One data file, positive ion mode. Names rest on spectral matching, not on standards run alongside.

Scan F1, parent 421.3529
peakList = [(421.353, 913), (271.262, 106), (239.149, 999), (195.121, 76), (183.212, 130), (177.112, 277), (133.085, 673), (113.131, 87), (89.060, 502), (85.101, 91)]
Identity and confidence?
Likely formula C23H48O6 ([M+H]+, ion C23H49O6+). Likely class: Organooxygen compounds. Elutes at 6.8 min.
Annotated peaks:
m/z 421.353 C23H49O6+ (precursor)
m/z 271.262 C17H35O2+
m/z 239.149 C10H23O6+
m/z 85.101 C6H13+
Possible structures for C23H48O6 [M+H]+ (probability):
2-[2-[2-[2-(2-tridecoxyethoxy)ethoxy]ethoxy]ethoxy]ethanol, CCCCCCCCCCCCCOCCOCCOCCOCCOCCO 0.46
CC(C)CC(C)CC(C)CC(C)COCCOCCOCCOCCOCCO 0.04
CC(C)CC(C)CCCC(C)CCOCCOCCOCCOCCOCCO 0.03
other 0.47

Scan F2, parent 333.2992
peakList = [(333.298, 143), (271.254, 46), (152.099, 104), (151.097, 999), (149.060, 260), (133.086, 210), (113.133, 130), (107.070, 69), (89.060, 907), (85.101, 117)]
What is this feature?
Ion formula C19H41O4+; adduct and structure open. Elutes at 6.8 min.
Annotated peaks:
m/z 333.298 C19H41O4+ (precursor)
m/z 151.097 C6H15O4+
m/z 113.133 C8H17+
m/z 107.070 C4H11O3+
m/z 85.101 C6H13+

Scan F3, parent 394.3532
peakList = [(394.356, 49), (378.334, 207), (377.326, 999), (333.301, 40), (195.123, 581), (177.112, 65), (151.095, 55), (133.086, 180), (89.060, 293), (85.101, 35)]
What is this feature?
Likely formula C21H44O5 ([M+NH4]+, ion C21H48NO5+). Likely class: Organooxygen compounds. Elutes at 6.8 min.
Annotated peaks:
m/z 394.356 C21H48NO5+ (precursor)
m/z 377.326 C21H45O5+ (NH3 lost)
m/z 195.123 C8H19O5+
m/z 151.095 C6H15O4+
Possible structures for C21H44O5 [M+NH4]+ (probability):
2-[2-[2-(2-tridecoxyethoxy)ethoxy]ethoxy]ethanol, CCCCCCCCCCCCCOCCOCCOCCOCCO 0.26
2-[2-[2-[2-(11-methyldodecoxy)ethoxy]ethoxy]ethoxy]ethanol, CC(C)CCCCCCCCCCOCCOCCOCCOCCO 0.03
other 0.71

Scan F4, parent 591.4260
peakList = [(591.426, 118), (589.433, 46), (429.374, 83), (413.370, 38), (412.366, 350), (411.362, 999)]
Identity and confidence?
Likely formula C35H58O7 ([M+H]+, ion C35H59O7+). Elutes at 7.1 min.
Annotated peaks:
m/z 591.426 C35H59O7+ (precursor)
m/z 411.362 C29H47O+
Possible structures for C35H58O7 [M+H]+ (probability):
CCC(CCC(C)C1CCC2C3C(=O)C=C4CC(OC5OC(CO)C(O)C(O)C5O)CCC4(C)C3CCC12C)C(C)C 0.47
other 0.53

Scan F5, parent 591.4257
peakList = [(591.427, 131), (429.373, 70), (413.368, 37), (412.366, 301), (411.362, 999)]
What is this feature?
Likely formula C35H58O7 ([M+H]+, ion C35H59O7+). Elutes at 7.1 min.
Annotated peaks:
m/z 591.427 C35H59O7+ (precursor)
m/z 429.373 C29H49O2+
m/z 411.362 C29H47O+
Possible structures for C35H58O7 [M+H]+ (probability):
CCC(CCC(C)C1CCC2C3C(=O)C=C4CC(OC5OC(CO)C(O)C(O)C5O)CCC4(C)C3CCC12C)C(C)C 0.47
other 0.53

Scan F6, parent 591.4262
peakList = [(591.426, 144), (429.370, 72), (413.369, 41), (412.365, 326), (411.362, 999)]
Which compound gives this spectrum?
Likely formula C35H58O7 ([M+H]+, ion C35H59O7+). Elutes at 7.2 min.
Annotated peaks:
m/z 591.426 C35H59O7+ (precursor)
m/z 429.370 C29H49O2+
m/z 411.362 C29H47O+
Possible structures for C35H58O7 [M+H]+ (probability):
CCC(CCC(C)C1CCC2C3C(=O)C=C4CC(OC5OC(CO)C(O)C(O)C5O)CCC4(C)C3CCC12C)C(C)C 0.47
other 0.53

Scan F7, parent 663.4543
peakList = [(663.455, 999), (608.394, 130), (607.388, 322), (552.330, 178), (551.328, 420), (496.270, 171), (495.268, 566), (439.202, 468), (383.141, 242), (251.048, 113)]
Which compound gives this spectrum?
Putatively Tris(2,4-di-tert-butylphenyl)phosphate (C42H63O4P, [M+H]+): CC(C)(C)c1ccc(OP(=O)(Oc2ccc(C(C)(C)C)cc2C(C)(C)C)Oc2ccc(C(C)(C)C)cc2C(C)(C)C)c(C(C)(C)C)c1. Elutes at 10.3 min.
Annotated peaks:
m/z 663.455 C42H64O4P+ (precursor)
m/z 607.388 C38H56O4P+ (C4H8 lost)
m/z 551.328 C34H48O4P+
m/z 439.202 C26H32O4P+
m/z 383.141 C22H24O4P+

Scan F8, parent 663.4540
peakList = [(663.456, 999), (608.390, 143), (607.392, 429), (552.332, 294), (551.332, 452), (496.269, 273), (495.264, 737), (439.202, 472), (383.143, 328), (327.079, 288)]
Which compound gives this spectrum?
C42H63O4P, seen as [M+H]+. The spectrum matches Tris(2,4-di-tert-butylphenyl)phosphate, CC(C)(C)c1ccc(OP(=O)(Oc2ccc(C(C)(C)C)cc2C(C)(C)C)Oc2ccc(C(C)(C)C)cc2C(C)(C)C)c(C(C)(C)C)c1 (MSI level 2). Compound class: Organic phosphoric acids and derivatives. Elutes at 10.3 min.
Annotated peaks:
m/z 663.456 C42H64O4P+ (precursor)
m/z 607.392 C38H56O4P+ (C4H8 lost)
m/z 495.264 C30H40O4P+
m/z 439.202 C26H32O4P+

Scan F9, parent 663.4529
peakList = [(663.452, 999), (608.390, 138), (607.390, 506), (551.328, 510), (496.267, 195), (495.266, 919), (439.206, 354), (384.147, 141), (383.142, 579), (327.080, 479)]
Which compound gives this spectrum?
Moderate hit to Tris(2,4-di-tert-butylphenyl)phosphate, CC(C)(C)c1ccc(OP(=O)(Oc2ccc(C(C)(C)C)cc2C(C)(C)C)Oc2ccc(C(C)(C)C)cc2C(C)(C)C)c(C(C)(C)C)c1; C42H63O4P as [M+H]+. The formula is firmer than the structure. Elutes at 10.3 min.
Annotated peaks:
m/z 663.452 C42H64O4P+ (precursor)
m/z 607.390 C38H56O4P+ (C4H8 lost)
m/z 551.328 C34H48O4P+
m/z 495.266 C30H40O4P+
m/z 383.142 C22H24O4P+

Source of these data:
Source: Homo sapiens
Mass spectrometer: maXis
Sample: material: feces
Data set: Danone fermentation study
Keywords: fecal, fermentation, fermented foods
